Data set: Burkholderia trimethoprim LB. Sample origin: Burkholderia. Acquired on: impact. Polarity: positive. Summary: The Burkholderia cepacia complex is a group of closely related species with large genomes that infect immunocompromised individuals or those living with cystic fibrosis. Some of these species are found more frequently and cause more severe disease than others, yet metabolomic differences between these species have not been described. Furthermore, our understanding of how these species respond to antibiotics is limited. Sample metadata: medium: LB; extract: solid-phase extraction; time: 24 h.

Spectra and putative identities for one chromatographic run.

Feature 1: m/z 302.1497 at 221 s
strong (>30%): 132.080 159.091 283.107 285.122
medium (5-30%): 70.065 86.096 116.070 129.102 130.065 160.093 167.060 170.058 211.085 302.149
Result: Composition C16H20N3O3+; not identified further. Class: Carboxylic acids and derivatives. Estimated probability 1.00.
Annotated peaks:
  70.065 C4H8N+
  86.096 C5H12N+
  116.070 C5H10NO2+
  129.102 C6H13N2O+
  130.065 C9H8N+
  132.080 C9H10N+
  159.091 C10H11N2+
  167.060 C11H7N2+
  285.122 C16H17N2O3+
  302.149 precursor

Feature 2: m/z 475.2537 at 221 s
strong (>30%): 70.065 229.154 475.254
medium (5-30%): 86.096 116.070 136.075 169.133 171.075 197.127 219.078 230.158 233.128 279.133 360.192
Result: Likely formula C24H34N4O6 ([M+H]+, ion C24H35N4O6+). Estimated probability 1.00.
Annotated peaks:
  70.065 C4H8N+
  86.096 C5H12N+
  116.070 C5H10NO2+
  136.075 C8H10NO+
  169.133 C9H17N2O+
  171.075 C7H11N2O3+
  197.127 C10H17N2O2+
  229.154 C11H21N2O3+
  233.128 C13H17N2O2+
  279.133 C14H19N2O4+
  475.254 precursor
Ranked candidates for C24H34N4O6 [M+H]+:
  CC(C)C(N)C(=O)N1CCCC1C(=O)NC(Cc1ccc(O)cc1)C(=O)N1CCCC1C(=O)O (in silico) 0.19
  none of these 0.81

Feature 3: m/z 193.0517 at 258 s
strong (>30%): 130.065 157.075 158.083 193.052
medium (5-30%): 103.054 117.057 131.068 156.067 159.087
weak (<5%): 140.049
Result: Likely formula C10H9ClN2 ([M+H]+, ion C10H10ClN2+). Estimated probability 0.99.
Annotated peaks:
  103.054 C8H7+
  130.065 C9H8N+
  157.075 C10H9N2+
  158.083 C10H10N2+•
  193.052 precursor

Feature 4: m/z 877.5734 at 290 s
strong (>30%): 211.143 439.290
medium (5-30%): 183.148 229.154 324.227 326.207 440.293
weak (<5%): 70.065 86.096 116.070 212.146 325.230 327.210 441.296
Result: Composition C44H77N8O10+; not identified further. Class: Polypeptides. Estimated probability 0.92.
Annotated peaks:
  86.096 C5H12N+
  211.143 C11H19N2O2+
  229.154 C11H21N2O3+
  324.227 C17H30N3O3+

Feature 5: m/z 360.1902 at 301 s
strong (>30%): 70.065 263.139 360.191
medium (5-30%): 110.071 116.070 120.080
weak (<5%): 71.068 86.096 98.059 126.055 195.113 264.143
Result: Composition C19H26N3O4+; not identified further. Class: Polypeptides. Possibly formed in the source. Estimated probability 1.00.
Annotated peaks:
  70.065 C4H8N+
  86.096 C5H12N+
  98.059 C5H8NO+
  110.071 C5H8N3+
  116.070 C5H10NO2+
  120.080 C8H10N+
  126.055 C6H8NO2+
  195.113 C10H15N2O2+
  263.139 C14H19N2O3+
  360.191 precursor

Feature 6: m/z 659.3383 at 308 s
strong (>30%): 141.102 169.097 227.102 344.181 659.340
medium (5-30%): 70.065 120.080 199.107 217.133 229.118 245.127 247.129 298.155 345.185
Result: Likely formula C32H46N6O9 ([M+H]+, ion C32H47N6O9+). Class: Carboxylic acids and derivatives. Estimated probability 0.98.
Annotated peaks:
  70.065 C4H8N+
  120.080 C8H10N+
  141.102 C7H13N2O+
  169.097 C8H13N2O2+
  199.107 C9H15N2O3+
  217.133 C13H17N2O+
  245.127 C14H17N2O2+
  298.155 C17H20N3O2+
  344.181 C15H26N3O6+
  659.340 precursor
Ranked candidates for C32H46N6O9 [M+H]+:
  CC(N)C(=O)N1CCCC1C(=O)NC(Cc1ccccc1)C(=O)N1CCCC1C(=O)NC(CCC(=O)O)C(=O)NC(C(=O)O)C(C)C (in silico) 0.24
  none of these 0.76

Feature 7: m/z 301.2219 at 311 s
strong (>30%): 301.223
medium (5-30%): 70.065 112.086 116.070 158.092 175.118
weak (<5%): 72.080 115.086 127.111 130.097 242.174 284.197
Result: Likely formula C14H28N4O3 ([M+H]+, ion C14H29N4O3+). Class: Carboxylic acids and derivatives. Estimated probability 1.00.
Annotated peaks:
  70.065 C4H8N+
  72.080 C4H10N+
  112.086 C5H10N3+
  115.086 C5H11N2O+
  116.070 C5H10NO2+
  127.111 C8H15O+
  130.097 C5H12N3O+
  158.092 C6H12N3O2+
  175.118 C6H15N4O2+
  242.174 C13H24NO3+
  301.223 precursor
Ranked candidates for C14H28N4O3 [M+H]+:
  5-(diaminomethylideneamino)-2-(octanoylamino)pentanoic acid, CCCCCCCC(=O)NC(CCCNC(=N)N)C(=O)O (in silico) 0.15
  none of these 0.85

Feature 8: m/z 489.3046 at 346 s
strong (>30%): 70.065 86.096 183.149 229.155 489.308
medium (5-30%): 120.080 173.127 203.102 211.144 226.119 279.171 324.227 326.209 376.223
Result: Likely formula C26H40N4O5 ([M+H]+, ion C26H41N4O5+). Class: Polypeptides. Estimated probability 0.94.
Annotated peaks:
  70.065 C4H8N+
  86.096 C5H12N+
  120.080 C8H10N+
  173.127 C8H17N2O2+
  203.102 C8H15N2O4+
  211.144 C11H19N2O2+
  226.119 C10H16N3O3+
  324.227 C17H30N3O3+
  376.223 C20H30N3O4+
  489.308 precursor
Ranked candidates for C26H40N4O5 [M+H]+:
  CCC(C)C(NC(=O)C(NC(=O)C1CCCN1C(=O)C(N)Cc1ccccc1)C(C)CC)C(=O)O (in silico) 0.08
  CCC(C)C(NC(=O)C1CCCN1C(=O)C(N)Cc1ccccc1)C(=O)NC(CC(C)C)C(=O)O (in silico) 0.04
  CCC(C)C(NC(=O)C(CC(C)C)NC(=O)C1CCCN1C(=O)C(N)Cc1ccccc1)C(=O)O (in silico) 0.03
  none of these 0.85

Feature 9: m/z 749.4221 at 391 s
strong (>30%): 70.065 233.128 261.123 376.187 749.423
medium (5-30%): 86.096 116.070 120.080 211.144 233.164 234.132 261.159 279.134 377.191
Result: Likely formula C40H56N6O8 ([M+H]+, ion C40H57N6O8+). Class: Polypeptides. Estimated probability 0.95.
Annotated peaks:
  70.065 C4H8N+
  86.096 C5H12N+
  116.070 C5H10NO2+
  120.080 C8H10N+
  211.144 C11H19N2O2+
  233.128 C13H17N2O2+
  233.164 C14H21N2O+
  261.123 C14H17N2O3+
  261.159 C15H21N2O2+
  376.187 C19H26N3O5+
  749.423 precursor

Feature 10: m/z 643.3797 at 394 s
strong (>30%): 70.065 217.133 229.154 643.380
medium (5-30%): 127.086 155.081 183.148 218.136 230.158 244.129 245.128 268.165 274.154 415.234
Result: Likely formula C33H50N6O7 ([M+H]+, ion C33H51N6O7+). Class: Polypeptides. Estimated probability 0.97.
Annotated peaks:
  70.065 C4H8N+
  127.086 C6H11N2O+
  155.081 C7H11N2O2+
  217.133 C13H17N2O+
  229.154 C11H21N2O3+
  244.129 C10H18N3O4+
  245.128 C14H17N2O2+
  268.165 C13H22N3O3+
  274.154 C15H20N3O2+
  415.234 C22H31N4O4+
  643.380 precursor

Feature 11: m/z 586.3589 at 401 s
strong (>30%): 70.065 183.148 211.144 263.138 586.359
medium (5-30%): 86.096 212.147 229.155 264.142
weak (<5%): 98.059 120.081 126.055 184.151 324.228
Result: Likely formula C31H47N5O6 ([M+H]+, ion C31H48N5O6+). Estimated probability 1.00.
Annotated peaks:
  70.065 C4H8N+
  86.096 C5H12N+
  98.059 C5H8NO+
  120.081 C8H10N+
  126.055 C6H8NO2+
  211.144 C11H19N2O2+
  229.155 C11H21N2O3+
  263.138 C14H19N2O3+
  586.359 precursor
Ranked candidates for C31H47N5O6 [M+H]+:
  CC(C)CC(N)C(=O)N1CCCC1C(=O)NC(CC(C)C)C(=O)N1CCCC1C(=O)NC(Cc1ccccc1)C(=O)O 0.27
  CCC(C)C(NC(=O)C1CCCN1C(=O)C(N)CC(C)C)C(=O)N1CCCC1C(=O)NC(Cc1ccccc1)C(=O)O (in silico) 0.06
  CCC(C)C(N)C(=O)N1CCCC1C(=O)NC(CC(C)C)C(=O)N1CCCC1C(=O)NC(Cc1ccccc1)C(=O)O (in silico) 0.03
  none of these 0.64

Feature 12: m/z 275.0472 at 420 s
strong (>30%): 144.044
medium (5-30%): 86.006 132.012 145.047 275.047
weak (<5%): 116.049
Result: Likely formula C13H10N2O3S ([M+H]+, ion C13H11N2O3S+). Estimated probability 0.98.
Annotated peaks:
  86.006 C3H4NS+
  132.012 C4H6NO2S+
  144.044 C9H6NO+
  275.047 precursor
Ranked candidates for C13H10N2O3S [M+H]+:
  Indolokine A4, O=C(C1=NC(C(=O)O)CS1)c1c[nH]c2ccccc12 0.49
  none of these 0.51

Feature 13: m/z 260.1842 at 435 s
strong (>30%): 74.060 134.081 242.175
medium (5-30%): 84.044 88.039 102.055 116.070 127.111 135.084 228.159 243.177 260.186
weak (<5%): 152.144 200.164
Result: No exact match. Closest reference: Thr-C8:0, CCCCCCCC(=O)NC(C(=O)O)C(C)O ([M+H]+ 246.1700), shifted by +14.0157 (+CH2). So [M+H]+ of C13H25NO4. The link is tentative.
Annotated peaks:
  74.060 C3H8NO+
  84.044 C4H6NO+
  88.039 C3H6NO2+
  102.055 C4H8NO2+
  116.070 C5H10NO2+
  127.111 C8H15O+
  134.081 C5H12NO3+
  200.164 C11H22NO2+
  228.159 C12H22NO3+
  242.175 C13H24NO3+
  260.186 precursor

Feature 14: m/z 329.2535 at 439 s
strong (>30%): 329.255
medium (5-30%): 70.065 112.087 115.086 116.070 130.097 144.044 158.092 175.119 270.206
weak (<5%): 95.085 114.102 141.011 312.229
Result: Likely formula C16H32N4O3 ([M+H]+, ion C16H33N4O3+). Class: Carboxylic acids and derivatives. Estimated probability 0.99.
Annotated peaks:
  70.065 C4H8N+
  95.085 C7H11+
  112.087 C5H10N3+
  114.102 C5H12N3+
  115.086 C5H11N2O+
  116.070 C5H10NO2+
  130.097 C5H12N3O+
  144.044 C9H6NO+
  158.092 C6H12N3O2+
  175.119 C6H15N4O2+
  270.206 C15H28NO3+
  329.255 precursor
Ranked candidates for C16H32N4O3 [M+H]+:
  C10:0 N-Acyl Arginine, CCCCCCCCCC(=O)NC(CCCNC(=N)N)C(=O)O (in silico) 0.13
  none of these 0.87

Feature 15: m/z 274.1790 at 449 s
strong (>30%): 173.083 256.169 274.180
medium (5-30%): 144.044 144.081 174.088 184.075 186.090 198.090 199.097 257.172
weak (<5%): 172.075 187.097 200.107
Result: Likely formula C17H23NO2 ([M+H]+, ion C17H24NO2+). Class: Quinolines and derivatives. Estimated probability 0.99.
Annotated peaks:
  144.044 C9H6NO+
  144.081 C10H10N+
  172.075 C11H10NO+
  173.083 C11H11NO+•
  186.090 C12H12NO+
  200.107 C13H14NO+
  256.169 C17H22NO+
  274.180 precursor
Ranked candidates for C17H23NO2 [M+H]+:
  Cc1c(CCCCCCCO)[nH]c2ccccc2c1=O (in silico) 0.10
  Cc1c(CCCCCC(C)O)[nH]c2ccccc2c1=O (in silico) 0.03
  none of these 0.87

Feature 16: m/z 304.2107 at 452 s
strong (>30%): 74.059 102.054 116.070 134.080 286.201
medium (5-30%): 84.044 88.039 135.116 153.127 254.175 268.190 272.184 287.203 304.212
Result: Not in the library, but it fragments like 3-hydroxypentanoyl homoserine (CCC(O)CC(=O)NC(CCO)C(=O)O) offset by +84.0939 = +C6H12. Likely C15H29NO5, observed as [M+H]+. The formula is firmer than the structure.
Annotated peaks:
  74.059 C3H8NO+
  84.044 C4H6NO+
  88.039 C3H6NO2+
  102.054 C4H8NO2+
  116.070 C5H10NO2+
  134.080 C5H12NO3+
  153.127 C10H17O+
  254.175 C14H24NO3+
  268.190 C15H26NO3+
  272.184 C14H26NO4+
  286.201 C15H28NO4+
  304.212 precursor

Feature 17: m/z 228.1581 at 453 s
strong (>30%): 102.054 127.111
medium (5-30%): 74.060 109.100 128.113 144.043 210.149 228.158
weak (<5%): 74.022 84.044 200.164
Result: [M+H]+, C12H21NO3, CCCCCCCC(=O)NC1CCOC1=O, C8-homoserine lactone [level 2]. Compound class: Organic acids and derivatives > Carboxylic acids and derivatives.
Annotated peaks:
  102.054 C4H8NO2+ (*NC1CCOC1=O)
  109.100 C8H13+
  127.111 C8H15O+ (*C(=O)CCCCCCC)
  200.164 C11H22NO2+
  210.149 C12H20NO2+
  228.158 precursor

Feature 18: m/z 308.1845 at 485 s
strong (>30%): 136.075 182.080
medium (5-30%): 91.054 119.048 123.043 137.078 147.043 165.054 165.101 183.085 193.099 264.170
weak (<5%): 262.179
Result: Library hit: Tyr-C8:0; C17H25NO4; [M+H]+; CCCCCCCC(=O)NC(Cc1ccc(O)cc1)C(=O)O. No standard was run, so an isomer is possible. Compound class: Carboxylic acids and derivatives.
Annotated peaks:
  91.054 C7H7+ benzyl/tropylium
  119.048 C8H7O+
  123.043 C7H7O2+
  136.075 C8H10NO+ tyrosine immonium
  147.043 C9H7O2+
  165.054 C9H9O3+ (*C(Cc1ccc(O)cc1)C(=O)O)
  182.080 C9H12NO3+ (*NC(Cc1ccc(O)cc1)C(=O)O)
  262.179 C16H24NO2+

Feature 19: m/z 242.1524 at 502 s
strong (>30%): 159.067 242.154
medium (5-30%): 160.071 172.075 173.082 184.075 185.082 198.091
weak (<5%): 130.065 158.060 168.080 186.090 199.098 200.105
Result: Composition C16H20NO+; not identified further. Class: Quinolines and derivatives. Estimated probability 1.00.
Annotated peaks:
  130.065 C9H8N+
  158.060 C10H8NO+
  159.067 C10H9NO+•
  172.075 C11H10NO+
  184.075 C12H10NO+
  186.090 C12H12NO+
  198.091 C13H12NO+
  242.154 precursor

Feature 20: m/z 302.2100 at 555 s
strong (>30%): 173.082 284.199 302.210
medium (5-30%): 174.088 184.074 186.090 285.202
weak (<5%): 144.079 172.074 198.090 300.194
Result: Likely formula C19H27NO2 ([M+H]+, ion C19H28NO2+). Estimated probability 1.00.
Annotated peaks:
  144.079 C10H10N+
  173.082 C11H11NO+•
  284.199 C19H26NO+
  302.210 precursor
Ranked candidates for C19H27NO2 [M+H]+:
  CCCCCCCCCc1c(C)c(O)c2ccccc2[n+]1[O-] 0.26
  Cc1c(CCCCCCCCCO)[nH]c2ccccc2c1=O (in silico) 0.04
  none of these 0.70

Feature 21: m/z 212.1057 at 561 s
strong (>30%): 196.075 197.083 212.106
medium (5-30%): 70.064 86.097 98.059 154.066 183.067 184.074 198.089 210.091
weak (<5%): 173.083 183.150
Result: C14H14NO+ fits the precursor and fragments; [M+H]+ of C14H13NO. Structure not assigned.
Annotated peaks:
  70.064 C4H8N+
  98.059 C5H8NO+
  183.067 C12H9NO+•
  184.074 C12H10NO+
  196.075 C13H10NO+
  197.083 C13H11NO+•
  212.106 precursor

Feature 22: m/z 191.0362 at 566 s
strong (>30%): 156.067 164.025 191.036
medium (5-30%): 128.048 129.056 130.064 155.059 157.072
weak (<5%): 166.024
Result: Composition C10H8ClN2+; not identified further. Possibly formed in the source. Estimated probability 1.00.
Annotated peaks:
  128.048 C9H6N+
  129.056 C9H7N+•
  130.064 C9H8N+
  155.059 C10H7N2+
  156.067 C10H8N2+•
  164.025 C9H7ClN+
  191.036 precursor

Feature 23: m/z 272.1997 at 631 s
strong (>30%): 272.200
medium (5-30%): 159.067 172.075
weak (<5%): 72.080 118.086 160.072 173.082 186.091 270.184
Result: Composition C18H26NO+; not identified further. Class: Quinolines and derivatives. Possibly formed in the source. Estimated probability 1.00.
Annotated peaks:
  159.067 C10H9NO+•
  172.075 C11H10NO+
  186.091 C12H12NO+
  272.200 precursor

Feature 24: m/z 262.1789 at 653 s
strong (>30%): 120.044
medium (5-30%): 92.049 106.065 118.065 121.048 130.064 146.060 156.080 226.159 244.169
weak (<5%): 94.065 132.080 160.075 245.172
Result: Composition C16H24NO2+; not identified further. Estimated probability 0.99.
Annotated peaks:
  92.049 C6H6N+
  106.065 C7H8N+
  118.065 C8H8N+
  120.044 C7H6NO+
  130.064 C9H8N+
  146.060 C9H8NO+
  160.075 C10H10NO+
  226.159 C16H20N+
  244.169 C16H22NO+

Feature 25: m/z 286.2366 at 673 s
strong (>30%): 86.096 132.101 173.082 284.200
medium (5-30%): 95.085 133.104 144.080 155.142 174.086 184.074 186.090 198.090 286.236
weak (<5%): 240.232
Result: Likely formula C16H31NO3 ([M+H]+, ion C16H32NO3+). Class: Carboxylic acids and derivatives. Estimated probability 0.99.
Annotated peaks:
  86.096 C5H12N+
  95.085 C7H11+
  132.101 C6H14NO2+
  155.142 C10H19O+
  240.232 C15H30NO+
  286.236 precursor
Ranked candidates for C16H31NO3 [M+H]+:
  Leu-C10:0, CCCCCCCCCC(=O)NC(CC(C)C)C(=O)O 0.25
  2-(decanoylamino)hexanoic acid, CCCCCCCCCC(=O)NC(CCCC)C(=O)O 0.04
  none of these 0.71

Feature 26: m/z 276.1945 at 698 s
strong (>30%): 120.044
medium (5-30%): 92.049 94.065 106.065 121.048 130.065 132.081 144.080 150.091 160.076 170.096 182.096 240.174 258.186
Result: Likely formula C17H25NO2 ([M+H]+, ion C17H26NO2+). Estimated probability 0.96.
Annotated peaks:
  92.049 C6H6N+
  94.065 C6H8N+
  106.065 C7H8N+
  120.044 C7H6NO+
  130.065 C9H8N+
  132.081 C9H10N+
  144.080 C10H10N+
  150.091 C9H12NO+
  160.076 C10H10NO+
  240.174 C17H22N+

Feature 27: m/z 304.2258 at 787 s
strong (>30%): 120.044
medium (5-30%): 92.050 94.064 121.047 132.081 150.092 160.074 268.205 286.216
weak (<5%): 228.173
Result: Composition C19H30NO2+; not identified further. Estimated probability 1.00.
Annotated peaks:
  92.050 C6H6N+
  94.064 C6H8N+
  120.044 C7H6NO+
  132.081 C9H10N+
  150.092 C9H12NO+
  160.074 C10H10NO+
  268.205 C19H26N+
  286.216 C19H28NO+

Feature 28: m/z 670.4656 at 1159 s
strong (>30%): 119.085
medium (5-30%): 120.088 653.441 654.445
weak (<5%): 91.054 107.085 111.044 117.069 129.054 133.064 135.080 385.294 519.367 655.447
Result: Best ion formula, uncertain: C40H64NO7+. Estimated probability 0.77.
Annotated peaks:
  119.085 C9H11+
  653.441 C40H61O7+
